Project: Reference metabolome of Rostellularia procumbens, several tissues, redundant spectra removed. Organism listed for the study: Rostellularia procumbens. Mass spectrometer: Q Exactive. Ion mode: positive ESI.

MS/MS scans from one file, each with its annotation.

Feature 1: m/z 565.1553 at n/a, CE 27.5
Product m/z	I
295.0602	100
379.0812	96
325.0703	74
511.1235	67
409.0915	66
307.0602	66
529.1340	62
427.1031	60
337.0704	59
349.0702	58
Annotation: Putatively Isoschaftoside (C26H28O14, [M+H]+): O=c1cc(-c2ccc(O)cc2)oc2c(C3OC(CO)C(O)C(O)C3O)c(O)c(C3OCC(O)C(O)C3O)c(O)c12 Alternative with the same formula: Schaftoside (O=c1cc(-c2ccc(O)cc2)oc2c(C3OCC(O)C(O)C3O)c(O)c(C3OC(CO)C(O)C(O)C3O)c(O)c12). Compound class: Phenylpropanoids and polyketides > Flavonoids.
Annotated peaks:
- m/z 529.1340 C26H25O12+ (loss of 2 H2O)
- m/z 511.1235 C26H23O11+ (loss of 3 H2O)
- m/z 427.1031 C22H19O9+
- m/z 337.0704 C19H13O6+
- m/z 325.0703 C18H13O6+
- m/z 307.0602 C18H11O5+
- m/z 295.0602 C17H11O5+

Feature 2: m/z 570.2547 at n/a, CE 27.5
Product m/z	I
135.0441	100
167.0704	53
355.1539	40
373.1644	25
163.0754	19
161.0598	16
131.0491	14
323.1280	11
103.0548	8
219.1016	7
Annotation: C27H40NO12+; most likely C27H36O12 as [M+NH4]+. No structure assigned. Likely class: Lignan glycosides. Estimated probability 1.00.
Annotated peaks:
- m/z 373.1644 C21H25O6+
- m/z 219.1016 C13H15O3+
- m/z 167.0704 C9H11O3+
- m/z 163.0754 C10H11O2+
- m/z 161.0598 C10H9O2+
- m/z 135.0441 C8H7O2+
- m/z 131.0491 C9H7O+
- m/z 103.0548 C8H7+

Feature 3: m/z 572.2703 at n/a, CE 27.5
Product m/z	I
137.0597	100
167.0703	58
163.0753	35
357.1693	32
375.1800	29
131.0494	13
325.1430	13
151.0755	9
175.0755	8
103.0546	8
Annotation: C27H42NO12+; most likely C27H38O12 as [M+NH4]+. No structure assigned. Likely class: Lignan glycosides. Estimated probability 0.99.
Candidates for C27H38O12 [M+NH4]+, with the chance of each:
- COc1cc(CC(COC2OC(CO)C(O)C(O)C2O)C(CO)Cc2cc(OC)c(O)c(OC)c2)ccc1O (in silico) (11%)
- COc1cc(CC(CO)C(COC2OC(CO)C(O)C(O)C2O)Cc2cc(OC)c(O)c(OC)c2)ccc1O (in silico) (6%)
- none of these (83%)
Annotated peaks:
- m/z 375.1800 C21H27O6+
- m/z 175.0755 C11H11O2+
- m/z 167.0703 C9H11O3+
- m/z 163.0753 C10H11O2+
- m/z 151.0755 C9H11O2+
- m/z 137.0597 C8H9O2+
- m/z 131.0494 C9H7O+
- m/z 103.0546 C8H7+

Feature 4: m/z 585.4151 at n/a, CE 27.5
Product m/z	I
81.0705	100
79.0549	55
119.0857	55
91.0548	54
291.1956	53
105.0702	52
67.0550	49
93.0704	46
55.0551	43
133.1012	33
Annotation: Composition C36H57O6+; not identified further. Estimated probability 0.94.
Annotated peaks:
- m/z 291.1956 C18H27O3+
- m/z 133.1012 C10H13+
- m/z 119.0857 C9H11+
- m/z 105.0702 C8H9+
- m/z 93.0704 C7H9+
- m/z 91.0548 C7H7+
- m/z 81.0705 C6H9+
- m/z 79.0549 C6H7+
- m/z 67.0550 C5H7+
- m/z 55.0551 C4H7+

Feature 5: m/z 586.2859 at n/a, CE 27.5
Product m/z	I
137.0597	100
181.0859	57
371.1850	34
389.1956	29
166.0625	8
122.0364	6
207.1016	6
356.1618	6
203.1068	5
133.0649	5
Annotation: C28H44NO12+; most likely C28H40O12 as [M+NH4]+. No structure assigned. Estimated probability 0.96.
Annotated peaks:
- m/z 389.1956 C22H29O6+
- m/z 207.1016 C12H15O3+
- m/z 203.1068 C13H15O2+
- m/z 181.0859 C10H13O3+
- m/z 137.0597 C8H9O2+
- m/z 133.0649 C9H9O+
